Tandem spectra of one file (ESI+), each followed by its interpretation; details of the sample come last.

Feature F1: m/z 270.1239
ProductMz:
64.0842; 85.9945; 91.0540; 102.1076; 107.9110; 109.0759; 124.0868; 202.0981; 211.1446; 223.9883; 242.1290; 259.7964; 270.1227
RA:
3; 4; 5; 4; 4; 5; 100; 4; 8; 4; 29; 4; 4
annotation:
-; -; C7H7+; -; -; C6H9N2+; C6H10N3+; C11H12N3O+; -; -; C14H16N3O+; -; precursor
Ion formula probably C15H16N3O2+. Another ion of the same compound would help confirm this. Eluted at 0.9 min.

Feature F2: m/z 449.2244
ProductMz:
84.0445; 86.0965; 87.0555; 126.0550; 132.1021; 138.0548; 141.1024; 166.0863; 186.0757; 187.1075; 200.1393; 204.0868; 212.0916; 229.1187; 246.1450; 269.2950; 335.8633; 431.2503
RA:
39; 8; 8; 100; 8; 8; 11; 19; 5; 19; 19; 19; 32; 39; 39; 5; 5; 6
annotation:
C4H6NO+; -; C3H7N2O+; C6H8NO2+; -; C7H8NO2+; -; -; C8H12NO4+; C8H15N2O3+; C9H18N3O2+; C8H14NO5+; -; C10H17N2O4+; C10H20N3O4+; -; -; -
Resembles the [M+H]+ spectrum of Aspartylglycosamine (CC(=O)NC1C(NC(=O)CC(N)C(=O)O)OC(CO)C(O)C1O, m/z 336.1401); the precursor differs by +C6H11NO. (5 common, 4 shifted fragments) That gives C18H32N4O9 ([M+H]+). The scaffold is a hypothesis. Eluted at 0.6 min.

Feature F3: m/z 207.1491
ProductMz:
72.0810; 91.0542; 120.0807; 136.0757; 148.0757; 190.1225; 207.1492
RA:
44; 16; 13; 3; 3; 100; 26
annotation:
C4H10N+; C7H7+; C8H10N+; -; -; C12H16NO+; precursor
Ion C12H19N2O+, likely [M+H]+ of C12H18N2O; structure open. Class: Benzene and substituted derivatives. Eluted at 1.0 min.
Chance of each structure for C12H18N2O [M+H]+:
- 0.22 N-(4-aminobutyl)-2-phenylacetamide, NCCCCNC(=O)Cc1ccccc1 (in silico)
- 0.78 something else

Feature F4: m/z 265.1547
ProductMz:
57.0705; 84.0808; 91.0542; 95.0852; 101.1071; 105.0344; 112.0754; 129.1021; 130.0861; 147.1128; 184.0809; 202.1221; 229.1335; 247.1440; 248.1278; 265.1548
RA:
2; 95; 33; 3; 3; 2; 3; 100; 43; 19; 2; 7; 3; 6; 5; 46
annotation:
-; C5H10N+; C7H7+; -; -; -; -; C6H13N2O+; C6H12NO2+; C6H15N2O2+; -; C13H16NO+; -; C14H19N2O2+; C14H18NO3+; precursor
Ion C14H21N2O3+, likely [M+H]+ of C14H20N2O3; structure open. Class: Carboxylic acids and derivatives. Eluted at 0.9 min.
Chance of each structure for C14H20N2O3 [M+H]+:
- 0.12 6-amino-2-[(2-phenylacetyl)amino]hexanoic acid, NCCCCC(NC(=O)Cc1ccccc1)C(=O)O (in silico)
- 0.88 something else

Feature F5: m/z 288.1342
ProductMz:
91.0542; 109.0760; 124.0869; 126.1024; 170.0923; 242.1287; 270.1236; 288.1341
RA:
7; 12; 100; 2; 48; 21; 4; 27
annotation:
C7H7+; C6H9N2+; C6H10N3+; C6H12N3+; C7H12N3O2+; C14H16N3O+; C15H16N3O2+; precursor
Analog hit: a known compound | O=C(Cc1ccccc1)NC(Cc1cnc[nH]1)C(=O)O | [M+H]+ | delta +14.0157 | +CH2. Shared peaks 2, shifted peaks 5. So [M+H]+ of C15H17N3O3. Suggests one more CH2 (methylated form or homolog). Eluted at 1.1 min.

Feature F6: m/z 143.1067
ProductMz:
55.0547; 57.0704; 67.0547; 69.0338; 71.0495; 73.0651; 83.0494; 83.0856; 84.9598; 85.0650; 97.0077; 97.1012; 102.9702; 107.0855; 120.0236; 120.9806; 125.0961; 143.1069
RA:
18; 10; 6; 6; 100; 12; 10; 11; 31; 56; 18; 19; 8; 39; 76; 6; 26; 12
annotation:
C4H7+; C4H9+; C5H7+; C4H5O+; C4H7O+; C4H9O+; C5H7O+; C6H11+; -; C5H9O+; -; C7H13+; -; C8H11+; -; -; C8H13O+; precursor
Ion formula C8H15O2+; adduct and structure open. Eluted at 0.8 min.

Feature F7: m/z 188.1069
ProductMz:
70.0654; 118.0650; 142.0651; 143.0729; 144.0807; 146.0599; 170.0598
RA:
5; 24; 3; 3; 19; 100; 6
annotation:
C4H8N+; C8H8N+; -; -; C10H10N+; C9H8NO+; -
Ion formula C12H14NO+; adduct and structure open. Eluted at 1.0 min.
Chance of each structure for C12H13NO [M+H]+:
- 0.10 1-propan-2-ylindole-3-carbaldehyde, CC(C)n1cc(C=O)c2ccccc21
- 0.90 something else

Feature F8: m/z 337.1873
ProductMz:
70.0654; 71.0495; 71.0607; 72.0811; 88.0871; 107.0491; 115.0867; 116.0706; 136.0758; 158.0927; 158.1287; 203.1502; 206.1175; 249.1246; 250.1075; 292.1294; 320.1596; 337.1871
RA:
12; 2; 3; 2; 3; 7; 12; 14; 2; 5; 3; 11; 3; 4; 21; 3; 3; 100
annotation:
C4H8N+; C4H7O+; C3H7N2+; C4H10N+; C3H10N3+; C7H7O+; C5H11N2O+; C5H10NO2+; C8H10NO+; C6H12N3O2+; C7H16N3O+; C8H19N4O2+; C12H16NO2+; -; C13H16NO4+; C14H18N3O4+; C16H22N3O4+; precursor
Ion C16H25N4O4+, likely [M+H]+ of C16H24N4O4; structure open. Class: Carboxylic acids and derivatives. Eluted at 0.6 min.

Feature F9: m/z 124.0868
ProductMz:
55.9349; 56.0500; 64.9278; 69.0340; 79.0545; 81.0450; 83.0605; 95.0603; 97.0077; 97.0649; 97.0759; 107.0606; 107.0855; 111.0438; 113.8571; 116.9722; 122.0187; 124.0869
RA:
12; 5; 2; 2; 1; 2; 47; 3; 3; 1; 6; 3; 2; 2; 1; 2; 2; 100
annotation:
-; C3H6N+; -; -; -; C4H5N2+; C4H7N2+; C5H7N2+; -; -; C5H9N2+; C6H7N2+; -; -; -; -; -; precursor
Ion formula C6H10N3+; adduct and structure open. Eluted at 0.9 min.

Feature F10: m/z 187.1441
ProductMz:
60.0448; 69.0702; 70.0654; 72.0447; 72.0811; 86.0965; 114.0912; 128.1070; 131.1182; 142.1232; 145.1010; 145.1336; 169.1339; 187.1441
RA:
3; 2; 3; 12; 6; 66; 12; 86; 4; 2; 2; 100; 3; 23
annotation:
C2H6NO+; C5H9+; -; C3H6NO+; C4H10N+; C5H12N+; C6H12NO+ from *CCCCNC(C)=O; C7H14NO+ from *CCCCCNC(C)=O; C6H15N2O+; -; -; C7H17N2O+; C9H17N2O+; precursor
C9H18N2O2, seen as [M+H]+. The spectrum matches N-(5-acetamidopentyl)acetamide, CC(=O)NCCCCCNC(C)=O (MSI level 2). (Organic acids and derivatives / Carboxylic acids and derivatives). Eluted at 0.6 min.

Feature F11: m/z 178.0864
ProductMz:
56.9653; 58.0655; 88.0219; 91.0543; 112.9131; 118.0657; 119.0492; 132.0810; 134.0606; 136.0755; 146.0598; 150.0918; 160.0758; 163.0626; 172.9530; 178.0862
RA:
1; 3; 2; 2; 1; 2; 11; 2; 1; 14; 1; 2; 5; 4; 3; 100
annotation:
-; C3H8N+; -; C7H7+; -; C8H8N+; C8H7O+; C9H10N+; C8H8NO+; C8H10NO+; C9H8NO+; C9H12NO+; C10H10NO+; C9H9NO2+•; -; precursor
Ion formula C10H12NO2+; adduct and structure open. Eluted at 0.6 min.

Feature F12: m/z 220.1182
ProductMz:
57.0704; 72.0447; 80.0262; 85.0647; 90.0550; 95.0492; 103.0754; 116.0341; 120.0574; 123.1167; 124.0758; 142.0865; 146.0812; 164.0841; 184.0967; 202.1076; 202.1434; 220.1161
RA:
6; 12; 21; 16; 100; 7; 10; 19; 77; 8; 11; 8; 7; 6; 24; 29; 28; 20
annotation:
C4H9+; C3H6NO+; -; C5H9O+; C3H8NO2+; C6H7O+; C5H11O2+; C4H6NO3+; -; -; C7H10NO+; C7H12NO2+; -; -; C9H14NO3+; C9H16NO4+; -; precursor
Level 3: C9H17NO5 | [M+H]+ | pantothenic acid or isomer | CC(C)(CO)C(O)C(=O)NCCC(=O)O. Class: Organooxygen compounds. Eluted at 0.6 min.

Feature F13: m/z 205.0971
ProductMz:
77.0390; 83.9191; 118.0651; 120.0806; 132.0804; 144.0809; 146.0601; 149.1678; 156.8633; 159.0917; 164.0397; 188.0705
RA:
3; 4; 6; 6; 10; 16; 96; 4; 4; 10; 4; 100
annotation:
-; -; C8H8N+; -; C9H10N+; C10H10N+; C9H8NO+; -; -; C10H11N2+; -; C11H10NO2+
Neutral formula C11H12N2O2 ([M+H]+); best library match Tryptophan, SMILES NC(Cc1c[nH]c2ccccc12)C(=O)O. Ambiguous: O=C(O)CNCc1c[nH]c2ccccc12 fits too. (Organoheterocyclic compounds > Indoles and derivatives). Eluted at 0.8 min.

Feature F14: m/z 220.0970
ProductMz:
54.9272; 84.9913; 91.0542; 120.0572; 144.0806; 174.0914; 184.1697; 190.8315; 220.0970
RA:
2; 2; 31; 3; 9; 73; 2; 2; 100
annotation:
-; -; C7H7+; -; C10H10N+; C11H12NO+; -; -; precursor
Ion formula C12H14NO3+; adduct and structure open. Eluted at 0.7 min.

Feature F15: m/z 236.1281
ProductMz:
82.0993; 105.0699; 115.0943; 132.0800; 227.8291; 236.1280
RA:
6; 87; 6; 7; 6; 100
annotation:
-; C8H9+; -; C9H10N+; -; precursor
Ion formula C13H18NO3+; adduct and structure open. Eluted at 0.8 min.

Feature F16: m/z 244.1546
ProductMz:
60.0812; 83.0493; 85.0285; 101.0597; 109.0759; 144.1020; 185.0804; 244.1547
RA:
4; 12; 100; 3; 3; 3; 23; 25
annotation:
C3H10N+; C5H7O+; C4H5O2+; C5H9O2+; -; C7H14NO2+; C9H13O4+; precursor
[M]+ of CAR 5:1, C12H22NO4; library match, given at the level the spectrum supports. Eluted at 1.1 min.

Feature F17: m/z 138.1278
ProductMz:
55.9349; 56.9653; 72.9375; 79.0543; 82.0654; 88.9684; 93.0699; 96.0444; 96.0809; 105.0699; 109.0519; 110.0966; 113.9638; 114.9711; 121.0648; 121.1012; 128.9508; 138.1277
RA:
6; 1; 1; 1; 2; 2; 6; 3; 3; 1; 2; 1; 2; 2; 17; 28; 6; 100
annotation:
-; -; -; -; C5H8N+; -; C7H9+; -; C6H10N+; -; -; -; -; -; -; C9H13+; -; precursor
Ion formula C9H16N+; adduct and structure open. Eluted at 0.6 min.

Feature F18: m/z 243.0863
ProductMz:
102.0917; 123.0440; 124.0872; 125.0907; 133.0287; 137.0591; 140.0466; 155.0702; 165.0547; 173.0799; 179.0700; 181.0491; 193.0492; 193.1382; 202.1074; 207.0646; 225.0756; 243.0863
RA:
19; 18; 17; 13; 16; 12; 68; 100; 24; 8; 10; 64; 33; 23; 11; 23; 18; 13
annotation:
-; C7H7O2+; -; -; C8H5O2+; C8H9O2+; C7H8O3+•; C8H11O3+; C9H9O3+; C8H13O4+; C10H11O3+; C9H9O4+; C10H9O4+; -; -; C11H11O4+; C11H13O5+; precursor
Ion C11H15O6+, likely [M+H]+ of C11H14O6; structure open. Class: Organooxygen compounds. Eluted at 1.0 min.
Chance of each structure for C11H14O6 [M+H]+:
- 0.48 2,3-dihydroxy-1-(4-hydroxy-3,5-dimethoxyphenyl)propan-1-one, COc1cc(C(=O)C(O)CO)cc(OC)c1O
- 0.04 methyl 2-hydroxy-2-(4-hydroxy-3,5-dimethoxyphenyl)acetate, COC(=O)C(O)c1cc(OC)c(O)c(OC)c1
- 0.48 something else

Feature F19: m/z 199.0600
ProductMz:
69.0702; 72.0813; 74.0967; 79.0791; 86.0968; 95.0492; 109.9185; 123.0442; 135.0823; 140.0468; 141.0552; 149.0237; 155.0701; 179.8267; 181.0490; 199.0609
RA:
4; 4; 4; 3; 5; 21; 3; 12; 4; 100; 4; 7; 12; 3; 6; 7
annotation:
-; -; -; -; -; C6H7O+; -; C7H7O2+; -; C7H8O3+•; -; C8H5O3+; C8H11O3+; -; C9H9O4+; precursor
Formula C9H10O5, ion [M+H]+. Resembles Syringic acid (COc1cc(C(=O)O)cc(OC)c1O) but not peak for peak; possibly an isomer. Belongs to Benzenoids / Benzene and substituted derivatives. Eluted at 0.8 min.

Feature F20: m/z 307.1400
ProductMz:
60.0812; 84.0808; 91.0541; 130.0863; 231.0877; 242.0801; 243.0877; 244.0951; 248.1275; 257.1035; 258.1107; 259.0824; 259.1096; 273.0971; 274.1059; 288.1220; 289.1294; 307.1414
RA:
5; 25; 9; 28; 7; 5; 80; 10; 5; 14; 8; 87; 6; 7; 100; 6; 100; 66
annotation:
C3H10N+; C5H10N+; C7H7+; C6H12NO2+; C11H11N4O2+; -; C12H11N4O2+; C12H12N4O2+•; -; C13H13N4O2+; -; C12H11N4O3+; -; -; C13H14N4O3+•; -; C14H17N4O3+; precursor
Ion C14H19N4O4+, likely [M+H]+ of C14H18N4O4; structure open. Class: Phenol ethers. Eluted at 1.1 min.
Chance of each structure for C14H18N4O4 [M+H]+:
- 0.36 Trimethoprim impurity c, COc1cc(C(O)c2cnc(N)nc2N)cc(OC)c1OC
- 0.04 COc1cc(Cc2cnc(=N)n(O)c2N)cc(OC)c1OC
- 0.60 something else

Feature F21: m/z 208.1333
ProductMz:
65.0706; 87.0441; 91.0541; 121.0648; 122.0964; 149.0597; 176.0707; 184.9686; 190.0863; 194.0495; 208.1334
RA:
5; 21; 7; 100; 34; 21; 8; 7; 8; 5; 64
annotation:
-; C4H7O2+; C7H7+; C8H9O+; C8H12N+; C9H9O2+; -; -; -; -; precursor
Ion formula C12H18NO2+; adduct and structure open. Eluted at 0.6 min.

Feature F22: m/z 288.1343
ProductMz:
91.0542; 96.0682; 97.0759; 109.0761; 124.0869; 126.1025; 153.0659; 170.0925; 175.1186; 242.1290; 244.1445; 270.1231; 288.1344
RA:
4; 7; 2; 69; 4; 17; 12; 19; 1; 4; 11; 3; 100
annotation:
C7H7+; -; -; C6H9N2+; C6H10N3+; C6H12N3+; C7H9N2O2+; C7H12N3O2+; -; C14H16N3O+; C14H18N3O+; -; precursor
Ion formula C15H18N3O3+; adduct and structure open. Class: Carboxylic acids and derivatives. Eluted at 0.7 min.

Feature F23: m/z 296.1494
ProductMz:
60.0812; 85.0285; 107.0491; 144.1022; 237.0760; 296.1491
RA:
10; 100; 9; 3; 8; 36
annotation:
C3H10N+; C4H5O2+; C7H7O+; -; C12H13O5+; precursor
Ion formula C15H22NO5+; adduct and structure open. Class: Fatty Acyls. Eluted at 0.8 min.

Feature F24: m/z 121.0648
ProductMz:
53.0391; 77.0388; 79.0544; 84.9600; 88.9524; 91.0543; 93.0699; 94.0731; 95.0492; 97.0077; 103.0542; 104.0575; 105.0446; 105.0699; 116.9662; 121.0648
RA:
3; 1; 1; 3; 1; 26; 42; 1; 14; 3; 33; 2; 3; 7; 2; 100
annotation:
C4H5+; -; -; -; -; C7H7+; C7H9+; -; C6H7O+; -; C8H7+; -; -; -; -; precursor
Ion formula C8H9O+; adduct and structure open. Possibly an in-source product of F21. Eluted at 0.6 min.

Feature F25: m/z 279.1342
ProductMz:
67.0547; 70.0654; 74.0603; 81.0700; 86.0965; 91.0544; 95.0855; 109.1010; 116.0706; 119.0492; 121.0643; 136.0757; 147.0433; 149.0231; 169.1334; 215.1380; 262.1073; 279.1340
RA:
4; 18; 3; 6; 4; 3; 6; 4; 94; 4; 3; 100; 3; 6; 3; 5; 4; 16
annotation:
-; C4H8N+ pyrrolinium (proline/pyrrolidine immonium); -; -; -; C7H7+ benzyl/tropylium; -; -; C5H10NO2+ from *N1CCCC1C(=O)O; C8H7O+; C8H9O+; C8H10NO+ tyrosine immonium; C9H7O2+; -; -; -; C14H16NO4+; precursor
C14H18N2O4, seen as [M+H]+. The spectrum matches tyrosyl-proline, NC(Cc1ccc(O)cc1)C(=O)N1CCCC1C(=O)O (MSI level 2). Class: Organic acids and derivatives > Carboxylic acids and derivatives. Eluted at 0.6 min.

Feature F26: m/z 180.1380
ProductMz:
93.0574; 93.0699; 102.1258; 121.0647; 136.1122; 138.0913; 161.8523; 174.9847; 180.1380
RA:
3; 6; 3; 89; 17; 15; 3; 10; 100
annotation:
-; C7H9+; -; C8H9O+; C9H14N+; C8H12NO+; -; -; precursor
Ion formula C11H18NO+; adduct and structure open. Eluted at 1.1 min.

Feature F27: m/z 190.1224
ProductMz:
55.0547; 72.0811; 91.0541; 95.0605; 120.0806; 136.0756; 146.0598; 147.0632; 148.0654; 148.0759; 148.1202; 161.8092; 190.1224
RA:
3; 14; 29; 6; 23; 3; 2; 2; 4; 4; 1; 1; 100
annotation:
C4H7+; C4H10N+; C7H7+; -; C8H10N+; C8H10NO+; C9H8NO+; -; -; C9H10NO+; -; -; precursor
Ion formula C12H16NO+; adduct and structure open. Class: Benzene and substituted derivatives. Eluted at 1.0 min.

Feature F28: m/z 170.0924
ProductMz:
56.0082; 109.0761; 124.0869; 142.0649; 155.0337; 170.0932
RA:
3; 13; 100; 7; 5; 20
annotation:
-; C6H9N2+; C6H10N3+; -; -; precursor
Ion C7H12N3O2+, likely [M+H]+ of C7H11N3O2; structure open. Eluted at 0.9 min.
Chance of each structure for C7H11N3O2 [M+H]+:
- 0.30 1-Methyl-L-histidine, Cn1cnc(CC(N)C(=O)O)c1
- 0.07 N-Methylhistidine, CNC(Cc1cnc[nH]1)C(=O)O
- 0.04 alpha-Methylhistidine, CC(N)(Cc1cnc[nH]1)C(=O)O
- 0.59 something else

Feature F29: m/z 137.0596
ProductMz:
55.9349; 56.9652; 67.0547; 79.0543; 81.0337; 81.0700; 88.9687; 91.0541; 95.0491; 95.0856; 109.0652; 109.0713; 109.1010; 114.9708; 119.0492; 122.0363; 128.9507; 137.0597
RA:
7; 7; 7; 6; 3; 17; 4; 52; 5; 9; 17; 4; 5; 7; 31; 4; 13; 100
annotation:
-; -; C5H7+; C6H7+; C5H5O+; C6H9+; -; C7H7+; C6H7O+; -; C7H9O+; -; -; -; C8H7O+; -; -; precursor
Ion C8H9O2+, likely [M+H]+ of C8H8O2; structure open. Eluted at 1.0 min.
Chance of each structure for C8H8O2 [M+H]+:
- 0.05 4-ethylcyclohexa-3,5-diene-1,2-dione, CCC1=CC(=O)C(=O)C=C1
- 0.05 3-ethylcyclohexa-3,5-diene-1,2-dione, CCC1=CC=CC(=O)C1=O
- 0.04 2,6-Dimethylbenzoquinone, CC1=CC(=O)C=C(C)C1=O
- 0.86 something else

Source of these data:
Source given for the study: environmental samples
Instrument: Q Exactive
Study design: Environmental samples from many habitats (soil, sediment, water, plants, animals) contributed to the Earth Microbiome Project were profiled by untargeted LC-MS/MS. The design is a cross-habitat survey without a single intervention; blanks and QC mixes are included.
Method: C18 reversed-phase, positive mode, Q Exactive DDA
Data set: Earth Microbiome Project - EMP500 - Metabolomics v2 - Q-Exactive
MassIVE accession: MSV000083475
